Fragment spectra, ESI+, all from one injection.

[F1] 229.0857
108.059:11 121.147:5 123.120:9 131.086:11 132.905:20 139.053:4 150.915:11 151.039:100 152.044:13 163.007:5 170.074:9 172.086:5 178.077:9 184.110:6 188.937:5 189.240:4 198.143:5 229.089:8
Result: Ion formula C14H13O3+; adduct and structure open. Confidence 0.98. RT 6.1 min. Collision energy 15.
Peak assignments: 151.039 C8H7O3+ loss of C6H6; 131.086 C10H11+ loss of C4H2O3

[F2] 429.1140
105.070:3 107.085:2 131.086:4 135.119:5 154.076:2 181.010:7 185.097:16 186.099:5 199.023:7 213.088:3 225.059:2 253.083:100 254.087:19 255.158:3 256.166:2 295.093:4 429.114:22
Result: Ion C20H22NaO9+, likely [M+Na]+ of C20H22O9; structure open. Confidence 0.94. RT 6.5 min. Collision energy 15.
Candidates for C20H22O9 [M+Na]+, with the chance of each: Naproxen Glucuronide, COc1ccc2cc(C(C)C(=O)OC3OC(C(=O)O)C(O)C(O)C3O)ccc2c1 (45%); COc1ccc2cc(C(C)C(=O)OC3C(C(=O)O)OC(O)C(O)C3O)ccc2c1 (4%); none of these (51%)
Peak assignments: 429.114 precursor; 253.083 C14H14NaO3+ loss of C6H8O6; 185.097 C13H13O+; 181.010 C6H6NaO5+; 131.086 C10H11+

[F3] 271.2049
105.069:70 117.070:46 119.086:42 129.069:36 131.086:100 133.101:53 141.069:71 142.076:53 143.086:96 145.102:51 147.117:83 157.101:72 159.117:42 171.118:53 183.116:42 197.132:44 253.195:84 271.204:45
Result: Ion formula C19H27O+; adduct and structure open. Confidence 1.00. RT 6.3 min. Collision energy 15.
Peak assignments: 271.204 precursor; 253.195 C19H25+ loss of H2O; 197.132 C15H17+ loss of C4H10O; 183.116 C14H15+ loss of C5H12O; 171.118 C13H15+ loss of C6H12O; 159.117 C12H15+ loss of C7H12O; 157.101 C12H13+ loss of C7H14O; 147.117 C11H15+ loss of C8H12O; 145.102 C11H13+ loss of C8H14O; 143.086 C11H11+ loss of C8H16O; 141.069 C11H9+ loss of C8H18O; 133.101 C10H13+ loss of C9H14O; 131.086 C10H11+ loss of C9H16O; 129.069 C10H9+ loss of C9H18O; 119.086 C9H11+ loss of C10H16O; 117.070 C9H9+ loss of C10H18O; 105.069 C8H9+ loss of C11H18O

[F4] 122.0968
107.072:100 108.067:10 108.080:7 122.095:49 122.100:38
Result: Ion C8H12N+, likely [M+H]+ of C8H11N; structure open. Confidence 0.97. RT 1.1 min. Collision energy 15.
Candidates for C8H11N [M+H]+, with the chance of each: N,N-Dimethylaniline, CN(C)c1ccccc1 (30%); N,4-dimethylaniline, CNc1ccc(C)cc1 (6%); N,3-dimethylaniline, CNc1cccc(C)c1 (3%); N,2-dimethylaniline, CNc1ccccc1C (3%); none of these (58%)
Peak assignments: 108.080 C7H10N+ loss of CH2

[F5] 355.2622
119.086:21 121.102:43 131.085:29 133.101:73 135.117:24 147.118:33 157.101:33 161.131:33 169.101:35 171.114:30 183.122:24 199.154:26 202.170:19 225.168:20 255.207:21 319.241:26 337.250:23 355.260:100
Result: Ion formula C24H35O2+; adduct and structure open. Confidence 0.95. RT 7.4 min. Collision energy 15.
Peak assignments: 355.260 precursor; 319.241 C24H31+ loss of 2 H2O; 169.101 C13H13+ loss of C11H22O2; 161.131 C12H17+ loss of C12H18O2; 157.101 C12H13+ loss of C12H22O2; 147.118 C11H15+; 135.117 C10H15+; 133.101 C10H13+; 131.085 C10H11+; 121.102 C9H13+; 119.086 C9H11+

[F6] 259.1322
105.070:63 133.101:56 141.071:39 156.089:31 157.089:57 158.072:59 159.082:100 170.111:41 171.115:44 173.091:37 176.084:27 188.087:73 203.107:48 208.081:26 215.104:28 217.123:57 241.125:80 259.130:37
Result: Ion formula C16H19O3+; adduct and structure open. Confidence 0.98. RT 7.5 min. Collision energy 15.
Peak assignments: 241.125 C16H17O2+ loss of H2O; 217.123 C14H17O2+ loss of C2H2O; 203.107 C13H15O2+ loss of C3H4O; 159.082 C11H11O+ loss of C5H8O2; 141.071 C11H9+ loss of C5H10O3; 133.101 C10H13+ loss of C6H6O3; 105.070 C8H9+ loss of C8H10O3

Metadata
MS platform: Waters SYNAPT G2-S
